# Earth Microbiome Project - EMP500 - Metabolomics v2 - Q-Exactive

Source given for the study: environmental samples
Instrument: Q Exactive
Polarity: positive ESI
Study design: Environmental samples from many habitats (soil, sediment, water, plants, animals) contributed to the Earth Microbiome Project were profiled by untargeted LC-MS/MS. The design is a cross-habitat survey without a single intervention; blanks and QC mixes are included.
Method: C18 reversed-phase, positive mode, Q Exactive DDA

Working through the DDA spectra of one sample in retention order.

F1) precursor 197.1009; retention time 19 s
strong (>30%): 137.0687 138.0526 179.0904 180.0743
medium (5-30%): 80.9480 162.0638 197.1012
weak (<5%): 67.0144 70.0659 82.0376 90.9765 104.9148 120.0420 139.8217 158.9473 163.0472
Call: C6H14N4O2, seen as [M+Na]+. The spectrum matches Arginine, OC(=O)C(N)CCCN=C(N)N (MSI level 2). Belongs to Carboxylic acids and derivatives.
Annotated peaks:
197.1012 C6H14N4NaO2+ precursor
180.0743 C6H11N3NaO2+ (NH3 lost)
179.0904 C6H12N4NaO+ (H2O lost)
138.0526 C5H9NNaO2+ (CH5N3 lost)
137.0687 C5H10N2NaO+ (CH4N2O lost)

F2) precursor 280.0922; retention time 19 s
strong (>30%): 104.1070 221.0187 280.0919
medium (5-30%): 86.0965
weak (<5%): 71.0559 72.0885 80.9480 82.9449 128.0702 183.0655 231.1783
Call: Glycero-3-phosphocholine, C[N+](C)(C)CCOP(=O)([O-])OCC(O)CO; C8H20NO6P, [M+Na]+. No standard was run. Class: Glycerophospholipids. (p = 0.98).
Structure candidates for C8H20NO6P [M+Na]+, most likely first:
Glycero-3-phosphocholine, C[N+](C)(C)CCOP(=O)([O-])OCC(O)CO 0.98
none of these 0.02
Annotated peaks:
280.0919 C8H20NNaO6P+ precursor
221.0187 C5H11NaO6P+ (piece *CCOP(=O)([O-])OCC(O)CO)
104.1070 C5H14NO+ choline
86.0965 C5H12N+

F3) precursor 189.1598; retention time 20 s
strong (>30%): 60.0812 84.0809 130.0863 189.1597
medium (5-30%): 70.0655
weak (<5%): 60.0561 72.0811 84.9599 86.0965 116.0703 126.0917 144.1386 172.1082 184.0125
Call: Ion formula C9H21N2O2+; adduct and structure open. Class: Carboxylic acids and derivatives. (p = 1.00).
Annotated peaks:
189.1597 C9H21N2O2+ precursor
130.0863 C6H12NO2+ (C3H9N lost)
84.0809 C5H10N+
72.0811 C4H10N+
70.0655 C4H8N+
60.0812 C3H10N+

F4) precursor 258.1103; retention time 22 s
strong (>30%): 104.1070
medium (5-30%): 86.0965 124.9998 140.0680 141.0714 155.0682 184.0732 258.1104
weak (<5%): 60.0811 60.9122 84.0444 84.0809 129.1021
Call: Putatively Glycero-3-phosphocholine (C8H21NO6P, [M]+): C[N+](C)(C)CCOP(=O)(O)OCC(O)CO. Belongs to Lipids and lipid-like molecules / Glycerophospholipids.
Annotated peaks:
258.1104 C8H21NO6P+ precursor
184.0732 C5H15NO4P+ (C3H6O2 lost)
124.9998 C2H6O4P+
104.1070 C5H14NO+
86.0965 C5H12N+
60.0811 C3H10N+

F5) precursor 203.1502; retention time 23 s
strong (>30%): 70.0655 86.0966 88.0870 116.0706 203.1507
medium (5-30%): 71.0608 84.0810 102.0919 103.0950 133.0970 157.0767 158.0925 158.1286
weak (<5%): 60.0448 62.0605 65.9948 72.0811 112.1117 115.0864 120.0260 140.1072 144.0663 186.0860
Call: C8H19N4O2+; most likely C8H18N4O2 as [M+H]+. No structure assigned. Class: Carboxylic acids and derivatives. (p = 0.97).
Structure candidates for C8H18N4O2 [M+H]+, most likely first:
Symmetric dimethylarginine, CN=C(NC)NCCCC(N)C(=O)O 0.21
none of these 0.79
Annotated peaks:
203.1507 C8H19N4O2+ precursor
158.1286 C7H16N3O+ (CH3NO lost)
158.0925 C6H12N3O2+ (C2H7N lost)
116.0706 C5H10NO2+ (C3H9N3 lost)
115.0864 C5H11N2O+ (C3H8N2O lost)
112.1117 C7H14N+ (CH5N3O2 lost)
102.0919 C5H12NO+
88.0870 C3H10N3+
86.0966 C5H12N+
84.0810 C5H10N+
72.0811 C4H10N+
71.0608 C3H7N2+
70.0655 C4H8N+
62.0605 C2H8NO+
60.0448 C2H6NO+

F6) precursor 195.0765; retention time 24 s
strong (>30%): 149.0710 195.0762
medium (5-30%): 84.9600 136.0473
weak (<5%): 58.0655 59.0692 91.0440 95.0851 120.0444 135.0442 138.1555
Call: C9H11N2O3+; most likely C9H10N2O3 as [M+H]+. No structure assigned. (p = 0.79).
Structure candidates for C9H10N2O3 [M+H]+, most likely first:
2-(pyridine-3-carbonylamino)propanoic acid, CC(NC(=O)c1cccnc1)C(=O)O 0.12
2-[(6-methylpyridine-3-carbonyl)amino]acetic acid, Cc1ccc(C(=O)NCC(=O)O)cn1 (in silico) 0.05
none of these 0.83
Annotated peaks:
195.0762 C9H11N2O3+ precursor
149.0710 C8H9N2O+ (CH2O2 lost)
135.0442 C8H7O2+ (CH4N2O lost)
120.0444 C7H6NO+ (C2H5NO2 lost)
58.0655 C3H8N+

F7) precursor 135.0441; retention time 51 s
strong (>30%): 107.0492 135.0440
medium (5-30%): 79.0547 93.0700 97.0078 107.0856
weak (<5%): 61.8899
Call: Ion formula C8H7O2+; adduct and structure open. (p = 1.00).
Annotated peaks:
135.0440 C8H7O2+ precursor
107.0492 C7H7O+ (CO lost)
79.0547 C6H7+ (C2O2 lost)

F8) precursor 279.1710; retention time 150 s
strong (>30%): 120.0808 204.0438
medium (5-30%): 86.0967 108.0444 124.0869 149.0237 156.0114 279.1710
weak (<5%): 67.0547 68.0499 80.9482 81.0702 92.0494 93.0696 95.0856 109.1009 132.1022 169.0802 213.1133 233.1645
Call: C15H23N2O3+; most likely C15H22N2O3 as [M+H]+. No structure assigned. Class: Carboxylic acids and derivatives. (p = 0.97).
Structure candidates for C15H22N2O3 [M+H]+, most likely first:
H-Phe-Leu-OH, CC(C)CC(NC(=O)C(N)Cc1ccccc1)C(=O)O 0.06
Phenylalanylisoleucine, CCC(C)C(NC(=O)C(N)Cc1ccccc1)C(=O)O 0.04
none of these 0.90
Annotated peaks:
279.1710 C15H23N2O3+ precursor
149.0237 C8H5O3+
132.1022 C6H14NO2+
120.0808 C8H10N+
108.0444 C6H6NO+
92.0494 C6H6N+
86.0967 C5H12N+
81.0702 C6H9+

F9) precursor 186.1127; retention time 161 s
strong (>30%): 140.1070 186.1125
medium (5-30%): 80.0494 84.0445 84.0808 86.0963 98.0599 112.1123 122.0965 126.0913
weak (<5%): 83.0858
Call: Ion formula C9H16NO3+; adduct and structure open. Class: Carboxylic acids and derivatives. (p = 1.00).
Annotated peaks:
186.1125 C9H16NO3+ precursor
140.1070 C8H14NO+ (CH2O2 lost)
126.0913 C7H12NO+ (C2H4O2 lost)
122.0965 C8H12N+ (CH2O2 + H2O lost)
112.1123 C7H14N+ (C2H2O3 lost)
98.0599 C5H8NO+ (C4H8O2 lost)
86.0963 C5H12N+
84.0808 C5H10N+
84.0445 C4H6NO+
83.0858 C6H11+
80.0494 C5H6N+

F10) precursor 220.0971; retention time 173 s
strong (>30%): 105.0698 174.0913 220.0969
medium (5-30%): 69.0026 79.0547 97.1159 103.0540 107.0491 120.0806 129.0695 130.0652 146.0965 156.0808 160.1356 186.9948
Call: Ion formula C12H14NO3+; adduct and structure open. Class: Carboxylic acids and derivatives. (p = 0.98).
Annotated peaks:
220.0969 C12H14NO3+ precursor
174.0913 C11H12NO+ (CH2O2 lost)
156.0808 C11H10N+ (CH2O2 + H2O lost)
146.0965 C10H12N+ (C2H2O3 lost)
130.0652 C9H8N+ (C3H6O3 lost)
129.0695 C10H9+ (C2H5NO3 lost)
120.0806 C8H10N+
107.0491 C7H7O+
105.0698 C8H9+
103.0540 C8H7+
79.0547 C6H7+

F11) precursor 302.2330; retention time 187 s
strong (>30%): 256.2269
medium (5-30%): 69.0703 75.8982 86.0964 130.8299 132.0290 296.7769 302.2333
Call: C16H32NO4+; most likely C16H31NO4 as [M+H]+. No structure assigned. Class: Carboxylic acids and derivatives. (p = 0.87).
Annotated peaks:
302.2333 C16H32NO4+ precursor
256.2269 C15H30NO2+ (CH2O2 lost)
132.0290 C4H6NO4+
86.0964 C5H12N+
69.0703 C5H9+

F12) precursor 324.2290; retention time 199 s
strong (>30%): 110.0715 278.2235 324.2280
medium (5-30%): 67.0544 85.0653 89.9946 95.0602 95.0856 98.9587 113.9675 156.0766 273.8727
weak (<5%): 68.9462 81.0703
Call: C17H30N3O3+; most likely C17H29N3O3 as [M+H]+. No structure assigned. Class: Carboxylic acids and derivatives. (p = 0.94).
Annotated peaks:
324.2280 C17H30N3O3+ precursor
278.2235 C16H28N3O+ (CH2O2 lost)
156.0766 C6H10N3O2+
110.0715 C5H8N3+
95.0856 C7H11+
95.0602 C5H7N2+
85.0653 C5H9O+
81.0703 C6H9+
67.0544 C5H7+

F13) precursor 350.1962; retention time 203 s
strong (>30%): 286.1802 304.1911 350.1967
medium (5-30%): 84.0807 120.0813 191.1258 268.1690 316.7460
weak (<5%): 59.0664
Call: C19H28NO5+; most likely C19H27NO5 as [M+H]+. No structure assigned. Class: Carboxylic acids and derivatives. (p = 0.90).
Annotated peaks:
350.1967 C19H28NO5+ precursor
304.1911 C18H26NO3+ (CH2O2 lost)
286.1802 C18H24NO2+ (CH2O2 + H2O lost)
268.1690 C18H22NO+ (CH6O4 lost)
120.0813 C8H10N+
84.0807 C5H10N+

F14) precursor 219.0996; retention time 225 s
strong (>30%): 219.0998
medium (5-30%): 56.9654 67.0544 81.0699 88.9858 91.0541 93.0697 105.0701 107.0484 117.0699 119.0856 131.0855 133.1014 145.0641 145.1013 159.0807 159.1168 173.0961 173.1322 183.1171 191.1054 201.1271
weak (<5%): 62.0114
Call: Ion formula C11H16NaO3+; adduct and structure open. This ion alone may not settle the call. (p = 0.93).
Annotated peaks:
219.0998 C11H16NaO3+ precursor
159.0807 C11H11O+ (H5NaO2 lost)
145.0641 C10H9O+ (CH7NaO2 lost)
119.0856 C9H11+
117.0699 C9H9+
107.0484 C7H7O+
105.0701 C8H9+
93.0697 C7H9+
91.0541 C7H7+
81.0699 C6H9+
67.0544 C5H7+

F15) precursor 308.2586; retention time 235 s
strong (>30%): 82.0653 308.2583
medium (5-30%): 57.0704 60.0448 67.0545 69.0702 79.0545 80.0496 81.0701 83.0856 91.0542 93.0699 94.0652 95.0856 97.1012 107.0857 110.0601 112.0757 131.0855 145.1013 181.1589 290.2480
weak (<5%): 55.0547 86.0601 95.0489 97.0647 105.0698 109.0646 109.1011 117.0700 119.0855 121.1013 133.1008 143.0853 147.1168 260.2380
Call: Ion formula C19H34NO2+; adduct and structure open. (p = 0.99).
Annotated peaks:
308.2583 C19H34NO2+ precursor
290.2480 C19H32NO+ (H2O lost)
260.2380 C18H30N+ (CH4O2 lost)
181.1589 C12H21O+
143.0853 C11H11+
119.0855 C9H11+
117.0700 C9H9+
112.0757 C6H10NO+
110.0601 C6H8NO+
109.1011 C8H13+
109.0646 C7H9O+
107.0857 C8H11+
105.0698 C8H9+
97.1012 C7H13+
97.0647 C6H9O+
95.0856 C7H11+
95.0489 C6H7O+
94.0652 C6H8N+
93.0699 C7H9+
91.0542 C7H7+
86.0601 C4H8NO+
83.0856 C6H11+
82.0653 C5H8N+
81.0701 C6H9+
80.0496 C5H6N+
79.0545 C6H7+
69.0702 C5H9+
67.0545 C5H7+
60.0448 C2H6NO+
57.0704 C4H9+
55.0547 C4H7+

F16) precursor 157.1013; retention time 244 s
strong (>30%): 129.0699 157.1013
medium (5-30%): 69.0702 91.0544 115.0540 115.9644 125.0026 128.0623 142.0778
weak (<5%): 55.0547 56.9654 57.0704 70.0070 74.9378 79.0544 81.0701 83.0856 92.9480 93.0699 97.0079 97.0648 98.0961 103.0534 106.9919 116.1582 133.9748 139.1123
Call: Ion formula C12H13+; adduct and structure open. (p = 1.00).
Annotated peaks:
157.1013 C12H13+ precursor
142.0778 C11H10+•
129.0699 C10H9+ (C2H4 lost)
115.0540 C9H7+ (C3H6 lost)
93.0699 C7H9+ (C5H4 lost)
91.0544 C7H7+ (C5H6 lost)
79.0544 C6H7+ (C6H6 lost)
69.0702 C5H9+ (C7H4 lost)
55.0547 C4H7+

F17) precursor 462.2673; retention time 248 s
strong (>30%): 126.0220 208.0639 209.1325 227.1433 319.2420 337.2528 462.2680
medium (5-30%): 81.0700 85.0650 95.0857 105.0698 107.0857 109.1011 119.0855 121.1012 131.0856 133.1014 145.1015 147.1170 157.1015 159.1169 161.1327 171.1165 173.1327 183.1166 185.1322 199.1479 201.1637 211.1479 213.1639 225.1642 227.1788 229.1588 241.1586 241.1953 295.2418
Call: Tentative composition C26H40NO4S+. (p = 0.64).
Annotated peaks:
462.2680 C26H40NO4S+ precursor
337.2528 C24H33O+
319.2420 C24H31+
295.2418 C22H31+
241.1953 C18H25+
241.1586 C17H21O+
229.1588 C16H21O+
227.1788 C17H23+
227.1433 C16H19O+
225.1642 C17H21+
213.1639 C16H21+
211.1479 C16H19+
209.1325 C16H17+
208.0639 C7H14NO4S+
201.1637 C15H21+
199.1479 C15H19+
185.1322 C14H17+
183.1166 C14H15+
173.1327 C13H17+
171.1165 C13H15+
161.1327 C12H17+
159.1169 C12H15+
157.1015 C12H13+
126.0220 C2H8NO3S+
119.0855 C9H11+
109.1011 C8H13+
107.0857 C8H11+
105.0698 C8H9+
95.0857 C7H11+
85.0650 C5H9O+
81.0700 C6H9+

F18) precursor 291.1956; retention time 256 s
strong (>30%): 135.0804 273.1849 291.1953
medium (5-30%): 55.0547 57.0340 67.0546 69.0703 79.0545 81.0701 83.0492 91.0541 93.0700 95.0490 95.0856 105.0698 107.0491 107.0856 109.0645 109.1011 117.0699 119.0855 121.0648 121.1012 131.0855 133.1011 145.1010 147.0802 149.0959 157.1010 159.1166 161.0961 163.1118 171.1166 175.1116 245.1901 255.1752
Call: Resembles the [M+H-H2O]+ spectrum of Prostaglandin A1 (CCCCCC(O)C=CC1C=CC(=O)C1CCCCCCC(=O)O, m/z 319.2268); the precursor differs by -C2H4. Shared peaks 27, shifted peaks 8. That gives C18H27O3+. Treat the relationship as a lead only.
Annotated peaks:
291.1953 C18H27O3+ precursor
273.1849 C18H25O2+ (H2O lost)
255.1752 C18H23O+ (2 H2O lost)
245.1901 C17H25O+ (CH2O2 lost)
175.1116 C12H15O+
171.1166 C13H15+
163.1118 C11H15O+
161.0961 C11H13O+
159.1166 C12H15+
157.1010 C12H13+
147.0802 C10H11O+
135.0804 C9H11O+
121.0648 C8H9O+
119.0855 C9H11+
117.0699 C9H9+
109.1011 C8H13+
109.0645 C7H9O+
107.0856 C8H11+
107.0491 C7H7O+
105.0698 C8H9+
95.0856 C7H11+
95.0490 C6H7O+
93.0700 C7H9+
91.0541 C7H7+
81.0701 C6H9+
79.0545 C6H7+
69.0703 C5H9+
67.0546 C5H7+
55.0547 C4H7+
